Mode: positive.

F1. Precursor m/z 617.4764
617.476 100 precursor
335.219 33 C18H32NaO4+
317.209 2 C18H30NaO3+
235.130 10 C12H20NaO3+
Annotation?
C36H66NaO6+; most likely C36H66O6 as [M+Na]+. No structure assigned. Likely class: Fatty Acyls. Eluted at 364 s.

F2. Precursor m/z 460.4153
447.344 17
229.195 5 C17H25+
215.180 5 C16H23+
203.179 12 C15H23+
201.164 5 C15H21+
191.179 18 C14H23+
189.163 15 C14H21+
187.148 13 C14H19+
177.164 5 C13H21+
175.148 15 C13H19+
173.133 8 C13H17+
163.148 18 C12H19+
161.132 30 C12H17+
159.117 18 C12H15+
149.133 41 C11H17+
147.117 36 C11H15+
145.102 16 C11H13+
137.133 20 C10H17+
135.117 65 C10H15+
133.101 30 C10H13+
127.111 4 C8H15O+
125.096 4 C8H13O+
123.117 38 C9H15+
121.101 65 C9H13+
119.086 33 C9H11+
111.080 4 C7H11O+
109.101 84 C8H13+
107.086 83 C8H11+
105.070 24 C8H9+
97.101 10 C7H13+
95.086 100 C7H11+
93.070 46 C7H9+
91.054 4 C7H7+
83.086 9 C6H11+
81.070 87 C6H9+
79.054 14 C6H7+
Which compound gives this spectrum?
C30H54NO2+; most likely C30H50O2 as [M+NH4]+. No structure assigned. Likely class: Prenol lipids. Eluted at 368 s.
Candidates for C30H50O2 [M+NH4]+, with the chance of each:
- diepoxysqualene, CC(=CCCC=C(C)CCC=C(C)CCC1OC1(C)C)CCC=C(C)CCC1OC1(C)C 20%
- CC(=CCCC=C(C)CCC1OC1(C)C)CCC=C(C)CCC=C(C)CCC1OC1(C)C 3%
- none of these 77%

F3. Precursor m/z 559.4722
559.468 13 precursor
447.349 3
279.232 34 C18H31O2+
261.221 9 C18H29O+
209.154 5 C13H21O2+
205.158 3
177.128 3
175.149 3
173.133 14 C13H17+
161.133 5 C12H17+
159.117 5 C12H15+
151.148 9 C11H19+
149.133 9 C11H17+
147.117 10 C11H15+
137.133 18 C10H17+
135.117 8 C10H15+
133.102 15 C10H13+
131.086 9 C10H11+
123.117 31 C9H15+
121.101 15 C9H13+
119.086 9 C9H11+
109.101 44 C8H13+
107.086 15 C8H11+
97.101 9 C7H13+
95.086 100 C7H11+
93.070 18 C7H9+
91.054 3
83.086 11 C6H11+
81.070 95 C6H9+
79.055 10 C6H7+
Annotation?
Tentative composition C36H63O4+. Eluted at 374 s.

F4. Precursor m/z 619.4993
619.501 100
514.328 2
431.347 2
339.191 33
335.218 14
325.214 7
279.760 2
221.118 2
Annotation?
Not annotated. Eluted at 383 s.

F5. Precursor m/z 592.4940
447.347 4
295.226 100 C18H31O3+
277.246 3
277.216 98 C18H29O2+
221.153 3
195.138 5 C12H19O2+
175.148 3
161.133 5 C12H17+
159.117 3
151.112 8 C10H15O+
149.132 9 C11H17+
147.117 4
139.112 8 C9H15O+
137.096 7 C9H13O+
135.117 12 C10H15+
133.101 6 C10H13+
123.117 3
121.101 10 C9H13+
119.085 7 C9H11+
109.101 10 C8H13+
107.086 12 C8H11+
105.070 3
99.081 3
97.101 6 C7H13+
95.085 12 C7H11+
95.049 6 C6H7O+
93.070 18 C7H9+
83.085 6 C6H11+
81.070 16 C6H9+
79.054 7 C6H7+
Which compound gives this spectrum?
C36H66NO5+; most likely C36H62O5 as [M+NH4]+. No structure assigned. Eluted at 384 s.

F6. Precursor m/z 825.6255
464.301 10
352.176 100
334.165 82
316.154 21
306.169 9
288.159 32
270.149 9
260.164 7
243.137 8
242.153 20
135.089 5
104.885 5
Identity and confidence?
Not annotated. Eluted at 390 s.

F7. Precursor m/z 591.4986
573.486 14 C37H65O4+ (loss of H2O)
447.347 7 C28H47O4+
311.257 7 C19H35O3+
293.247 27 C19H33O2+
279.231 100 C18H31O2+
261.221 36 C18H29O+
243.211 23 C18H27+
173.133 17 C13H17+
167.144 6 C11H19O+
165.128 12 C11H17O+
163.149 13 C12H19+
161.133 15 C12H17+
159.116 6 C12H15+
151.148 7 C11H19+
151.111 5 C10H15O+
149.133 22 C11H17+
147.117 28 C11H15+
137.132 19 C10H17+
135.117 21 C10H15+
133.101 23 C10H13+
131.085 11 C10H11+
123.117 22 C9H15+
121.101 29 C9H13+
119.085 7 C9H11+
113.096 23 C7H13O+
109.101 40 C8H13+
107.086 18 C8H11+
99.081 30 C6H11O+
97.101 15 C7H13+
95.086 87 C7H11+
93.070 18 C7H9+
91.054 13 C7H7+
85.101 25 C6H13+
83.086 15 C6H11+
81.070 85 C6H9+
79.054 7 C6H7+
Which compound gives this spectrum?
Tentative composition C37H67O5+. Eluted at 400 s.

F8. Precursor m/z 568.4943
295.226 100 C18H31O3+
277.216 92 C18H29O2+
221.154 4
195.138 5 C12H19O2+
177.127 5 C12H17O+
161.133 5 C12H17+
151.111 4 C10H15O+
149.132 10 C11H17+
147.117 4 C11H15+
139.112 5 C9H15O+
137.096 6 C9H13O+
135.117 10 C10H15+
133.101 9 C10H13+
121.101 6 C9H13+
119.086 4
109.101 11 C8H13+
107.085 4 C8H11+
99.080 4
95.085 15 C7H11+
95.049 3
93.070 13 C7H9+
83.086 4
81.070 16 C6H9+
79.054 5 C6H7+
Which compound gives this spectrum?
C34H66NO5+; most likely C34H62O5 as [M+NH4]+. No structure assigned. Eluted at 405 s.

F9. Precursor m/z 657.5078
657.507 100 precursor
552.165 2
461.041 2
377.267 4 C23H37O4+
337.275 10 C21H37O3+
321.240 12
303.231 30 C20H31O2+
202.893 2
179.143 8 C12H19O+
154.169 2
123.080 2 C8H11O+
95.085 4 C7H11+
93.070 3 C7H9+
81.070 8 C6H9+
Identity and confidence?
Ion formula C41H69O6+; adduct and structure open. Eluted at 415 s.

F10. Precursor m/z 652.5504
617.514 26 C39H69O5+ (loss of H2O + NH3)
589.830 5
355.285 19 C21H39O4+
352.045 5
341.015 5
339.290 10 C21H39O3+
337.274 100 C21H37O3+
297.341 5
263.237 5 C18H31O+
213.149 10 C12H21O3+
187.148 6 C14H19+
161.134 6
149.133 5 C11H17+
147.116 7 C11H15+
133.101 8 C10H13+
123.117 6 C9H15+
121.101 19 C9H13+
119.086 7 C9H11+
111.080 5 C7H11O+
109.101 38 C8H13+
107.085 7 C8H11+
105.070 6 C8H9+
97.101 8 C7H13+
95.086 49 C7H11+
93.070 8 C7H9+
83.086 24 C6H11+
83.065 4
81.070 46 C6H9+
79.054 4 C6H7+
Identity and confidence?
Ion formula C39H74NO6+; adduct and structure open. Likely class: Glycerolipids. Eluted at 416 s.

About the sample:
Species: Zea mays
Acquired on: Q-Exactive
Preparation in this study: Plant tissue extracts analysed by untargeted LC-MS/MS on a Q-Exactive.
This injection: time: time point T1; material: seed; treatment: uninoculated control
Dataset: Corn Time Laps II
Keywords: plant microbe interaction, non-targted metabolomics
